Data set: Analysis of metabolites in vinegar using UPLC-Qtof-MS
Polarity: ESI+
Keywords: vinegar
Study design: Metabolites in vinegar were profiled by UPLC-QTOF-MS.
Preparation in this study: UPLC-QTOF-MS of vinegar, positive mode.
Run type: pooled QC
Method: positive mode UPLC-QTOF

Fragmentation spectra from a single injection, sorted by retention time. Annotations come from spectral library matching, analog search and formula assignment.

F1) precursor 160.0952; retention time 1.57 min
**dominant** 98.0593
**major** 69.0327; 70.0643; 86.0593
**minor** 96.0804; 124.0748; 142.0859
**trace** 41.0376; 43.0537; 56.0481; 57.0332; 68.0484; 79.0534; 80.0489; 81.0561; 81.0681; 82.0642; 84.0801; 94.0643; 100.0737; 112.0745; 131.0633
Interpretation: Ion formula C7H14NO3+; adduct and structure open. Likely class: Pyrrolidines.
Fragment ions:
142.0859 C7H12NO2+ (H2O lost)
124.0748 C7H10NO+ (2 H2O lost)
112.0745 C6H10NO+ (CH4O2 lost)
98.0593 C5H8NO+ (C2H6O2 lost)
96.0804 C6H10N+ (CH2O2 + H2O lost)
86.0593 C4H8NO+ (C3H6O2 lost)
70.0643 C4H8N+ (C3H6O3 lost)
69.0327 C4H5O+ (C3H9NO2 lost)
68.0484 C4H6N+ (C3H8O3 lost)
57.0332 C3H5O+
41.0376 C3H5+

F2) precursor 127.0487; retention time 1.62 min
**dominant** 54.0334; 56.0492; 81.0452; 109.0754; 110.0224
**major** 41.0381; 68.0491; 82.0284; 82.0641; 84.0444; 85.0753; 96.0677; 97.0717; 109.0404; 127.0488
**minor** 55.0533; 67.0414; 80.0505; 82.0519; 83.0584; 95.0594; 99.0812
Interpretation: Likely formula C5H6N2O2 ([M+H]+, ion C5H7N2O2+).
Possible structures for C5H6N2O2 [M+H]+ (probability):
Thymine, Cc1cnc(O)nc1O, p=48%
other, p=52%
Fragment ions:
127.0488 precursor
110.0224 C5H4NO2+ (NH3 lost)
109.0404 C5H5N2O+ (H2O lost)
84.0444 C4H6NO+ (HNCO lost)
83.0584 C4H7N2+ (CO2 lost)
82.0284 C4H4NO+ (CH3NO lost)
81.0452 C4H5N2+ (CH2O2 lost)
68.0491 C4H6N+ (CHNO2 lost)
56.0492 C3H6N+ (C2HNO2 lost)
55.0533 C4H7+ (CN2O2 lost)
54.0334 C3H4N+ (C2H3NO2 lost)
41.0381 C3H5+ (C2H2N2O2 lost)

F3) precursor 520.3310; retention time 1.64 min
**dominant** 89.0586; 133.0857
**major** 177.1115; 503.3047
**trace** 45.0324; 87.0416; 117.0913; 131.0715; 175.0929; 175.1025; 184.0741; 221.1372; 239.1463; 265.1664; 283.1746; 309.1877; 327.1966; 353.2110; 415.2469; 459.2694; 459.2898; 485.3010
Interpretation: [M+NH4]+ of C22H46O12. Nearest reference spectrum undecaethylene glycol, OCCOCCOCCOCCOCCOCCOCCOCCOCCOCCOCCO; the fit is partial, so an isomer is as likely.
Fragment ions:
503.3047 C22H47O12+ (NH3 lost)
221.1372 C10H21O5+
177.1115 C8H17O4+
133.0857 C6H13O3+
89.0586 C4H9O2+
87.0416 C4H7O2+

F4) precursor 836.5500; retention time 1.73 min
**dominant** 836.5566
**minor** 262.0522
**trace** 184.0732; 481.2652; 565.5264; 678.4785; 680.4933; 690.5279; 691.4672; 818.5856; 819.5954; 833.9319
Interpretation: Unassigned.

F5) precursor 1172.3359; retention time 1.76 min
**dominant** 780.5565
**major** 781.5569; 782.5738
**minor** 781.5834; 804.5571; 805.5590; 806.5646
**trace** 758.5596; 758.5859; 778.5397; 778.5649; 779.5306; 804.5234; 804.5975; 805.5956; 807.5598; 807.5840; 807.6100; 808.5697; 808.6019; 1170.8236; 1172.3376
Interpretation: No confident match or formula.

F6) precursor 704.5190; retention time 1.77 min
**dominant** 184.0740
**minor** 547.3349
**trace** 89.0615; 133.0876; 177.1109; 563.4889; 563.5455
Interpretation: phosphatidylcholine; PC 30:1; C38H74NO8P; [M+H]+. Sum composition; the individual chains are not resolved.
Fragment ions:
547.3349 C28H52O8P+

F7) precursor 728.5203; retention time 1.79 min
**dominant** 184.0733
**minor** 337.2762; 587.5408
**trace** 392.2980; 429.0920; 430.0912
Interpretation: Level 3: PC 32:3 | C40H74NO8P | [M+H]+.
Fragment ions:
587.5408 C39H71O3+

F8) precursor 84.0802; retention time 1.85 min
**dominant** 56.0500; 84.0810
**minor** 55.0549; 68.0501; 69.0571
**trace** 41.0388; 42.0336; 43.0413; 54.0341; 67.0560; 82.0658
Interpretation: Ion formula C5H10N+; adduct and structure open.
Fragment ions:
84.0810 precursor
68.0501 C4H6N+ (CH4 lost)
56.0500 C3H6N+ (C2H4 lost)
55.0549 C4H7+ (CH3N lost)
42.0336 C2H4N+ (C3H6 lost)
41.0388 C3H5+ (C2H5N lost)

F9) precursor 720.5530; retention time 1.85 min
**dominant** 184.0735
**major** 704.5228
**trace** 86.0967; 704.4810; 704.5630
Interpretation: [M+H]+ of PC 31:0, C39H78NO8P (rule-based lipid annotation).
Fragment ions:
704.5228 C38H75NO8P+ (CH4 lost)

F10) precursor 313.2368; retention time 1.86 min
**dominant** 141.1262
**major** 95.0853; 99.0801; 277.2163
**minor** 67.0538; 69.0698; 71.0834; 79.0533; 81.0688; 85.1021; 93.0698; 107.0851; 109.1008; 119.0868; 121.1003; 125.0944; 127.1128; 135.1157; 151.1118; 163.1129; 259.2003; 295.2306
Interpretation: Ion formula C18H33O4+; adduct and structure open.
Fragment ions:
277.2163 C18H29O2+ (2 H2O lost)
151.1118 C10H15O+
141.1262 C9H17O+
135.1157 C10H15+
127.1128 C8H15O+
125.0944 C8H13O+
121.1003 C9H13+
109.1008 C8H13+
107.0851 C8H11+
99.0801 C6H11O+
95.0853 C7H11+
93.0698 C7H9+
85.1021 C6H13+
81.0688 C6H9+
79.0533 C6H7+
71.0834 C5H11+
69.0698 C5H9+
67.0538 C5H7+

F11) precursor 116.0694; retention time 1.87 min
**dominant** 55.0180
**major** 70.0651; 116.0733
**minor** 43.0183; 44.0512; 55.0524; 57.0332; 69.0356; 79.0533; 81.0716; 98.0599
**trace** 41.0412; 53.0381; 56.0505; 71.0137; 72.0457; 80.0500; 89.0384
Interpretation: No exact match. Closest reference: 5-aminolevulinic acid, NCC(=O)CCC(=O)O ([M+H]+ 132.0655), shifted by -15.9949 (-O). 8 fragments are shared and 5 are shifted. So [M+H]+ of C5H9NO2. Treat the relationship as a lead only.
Fragment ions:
98.0599 C5H8NO+ (H2O lost)
80.0500 C5H6N+ (2 H2O lost)
72.0457 C3H6NO+ (C2H4O lost)
70.0651 C4H8N+ (CH2O2 lost)
57.0332 C3H5O+ (C2H5NO lost)
56.0505 C3H6N+ (C2H4O2 lost)
55.0524 C4H7+ (CH3NO2 lost)
55.0180 C3H3O+ (C2H7NO lost)
53.0381 C4H5+ (CH5NO2 lost)
43.0183 C2H3O+ (C3H7NO lost)

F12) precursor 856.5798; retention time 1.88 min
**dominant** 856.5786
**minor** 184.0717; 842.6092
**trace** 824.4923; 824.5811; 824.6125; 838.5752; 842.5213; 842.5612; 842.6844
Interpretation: Level 3: PC 42:9 | C50H82NO8P | [M+H]+.
Fragment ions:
856.5786 precursor
842.5612 C49H81NO8P+ (CH2 lost)
838.5752 C50H81NO7P+ (H2O lost)
184.0717 C5H15NO4P+

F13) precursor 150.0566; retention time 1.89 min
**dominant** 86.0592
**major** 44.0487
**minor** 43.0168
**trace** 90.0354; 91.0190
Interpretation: Likely formula C5H11NO2S ([M+H]+, ion C5H12NO2S+).
Fragment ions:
86.0592 C4H8NO+ (CH4OS lost)
44.0487 C2H6N+
43.0168 C2H3O+

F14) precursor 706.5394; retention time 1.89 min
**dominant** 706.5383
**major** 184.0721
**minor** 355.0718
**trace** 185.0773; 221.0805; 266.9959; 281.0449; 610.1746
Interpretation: Likely formula C38H76NO8P ([M+H]+, ion C38H77NO8P+). Likely class: Glycerophospholipids.
Fragment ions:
706.5383 precursor
184.0721 C5H15NO4P+

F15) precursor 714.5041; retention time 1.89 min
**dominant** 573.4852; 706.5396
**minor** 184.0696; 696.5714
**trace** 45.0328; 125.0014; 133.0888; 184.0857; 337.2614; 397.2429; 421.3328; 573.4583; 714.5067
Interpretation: The ion is best explained as C39H73NO8P+.
Fragment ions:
714.5067 precursor
573.4852 C37H65O4+
573.4583 C33H66O5P+

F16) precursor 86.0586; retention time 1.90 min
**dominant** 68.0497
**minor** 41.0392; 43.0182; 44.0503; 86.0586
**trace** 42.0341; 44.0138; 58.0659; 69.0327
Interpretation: Ion formula C4H8NO+; adduct and structure open.
Fragment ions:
86.0586 precursor
68.0497 C4H6N+ (H2O lost)
58.0659 C3H8N+ (CO lost)
44.0503 C2H6N+ (C2H2O lost)
43.0182 C2H3O+ (C2H5N lost)
41.0392 C3H5+ (CH3NO lost)

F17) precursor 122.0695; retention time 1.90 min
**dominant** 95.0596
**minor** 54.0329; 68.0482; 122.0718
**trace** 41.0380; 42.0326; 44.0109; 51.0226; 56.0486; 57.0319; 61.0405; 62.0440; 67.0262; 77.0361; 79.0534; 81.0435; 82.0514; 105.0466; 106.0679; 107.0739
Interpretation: Likely formula C6H7N3 ([M+H]+, ion C6H8N3+).
Fragment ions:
122.0718 precursor
95.0596 C5H7N2+ (HCN lost)
68.0482 C4H6N+ (C2H2N2 lost)
54.0329 C3H4N+ (C3H4N2 lost)
42.0326 C2H4N+ (C4H4N2 lost)

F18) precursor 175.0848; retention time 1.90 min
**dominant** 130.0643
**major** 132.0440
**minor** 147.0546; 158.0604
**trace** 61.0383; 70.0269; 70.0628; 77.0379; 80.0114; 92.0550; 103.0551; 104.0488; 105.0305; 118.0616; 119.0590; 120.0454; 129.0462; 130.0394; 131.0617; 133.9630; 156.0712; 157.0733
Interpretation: Likely formula C10H10N2O ([M+H]+, ion C10H11N2O+).
Fragment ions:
158.0604 C10H8NO+ (NH3 lost)
157.0733 C10H9N2+ (H2O lost)
147.0546 C8H7N2O+ (C2H4 lost)
132.0440 C8H6NO+ (C2H5N lost)
130.0643 C9H8N+ (CH3NO lost)
119.0590 C7H7N2+ (C3H4O lost)
104.0488 C7H6N+ (C3H5NO lost)
80.0114 C4H2NO+ (C6H9N lost)

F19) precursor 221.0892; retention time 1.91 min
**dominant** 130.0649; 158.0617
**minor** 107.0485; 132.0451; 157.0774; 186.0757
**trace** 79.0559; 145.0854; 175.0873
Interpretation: Unassigned.

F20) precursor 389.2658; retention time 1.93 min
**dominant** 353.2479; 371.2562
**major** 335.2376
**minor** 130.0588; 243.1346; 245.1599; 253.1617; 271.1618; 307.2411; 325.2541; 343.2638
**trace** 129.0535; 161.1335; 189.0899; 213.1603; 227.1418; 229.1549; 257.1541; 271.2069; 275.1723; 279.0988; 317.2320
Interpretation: Likely formula C24H36O4 ([M+H]+, ion C24H37O4+).
Possible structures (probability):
3,12-Diketocholanic acid, CC(CCC(=O)O)C1CCC2C3CCC4CC(=O)CCC4(C)C3CC(=O)C12C as [M+H]+, p=48%
3-alpha-7-beta-12-keto, CC(CCC(=O)O)C1CCC2C3C(O)CC4CC(O)CCC4(C)C3CC(=O)C12C as [M+H-H2O]+, p=20%
7,12-Dioxo-5beta-cholan-24-oic acid, CC(CCC(=O)O)C1CCC2C3C(=O)CC4CCCCC4(C)C3CC(=O)C12C as [M+H]+, p=7%
other, p=25%
Fragment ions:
371.2562 C24H35O3+ (H2O lost)
353.2479 C24H33O2+ (2 H2O lost)
343.2638 C23H35O2+ (CH2O2 lost)
335.2376 C24H31O+ (3 H2O lost)
325.2541 C23H33O+ (CH2O2 + H2O lost)
307.2411 C23H31+ (CH6O4 lost)
271.2069 C19H27O+
257.1541 C17H21O2+
243.1346 C16H19O2+
229.1549 C16H21O+
227.1418 C16H19O+
213.1603 C16H21+
189.0899 C12H13O2+
129.0535 C6H9O3+
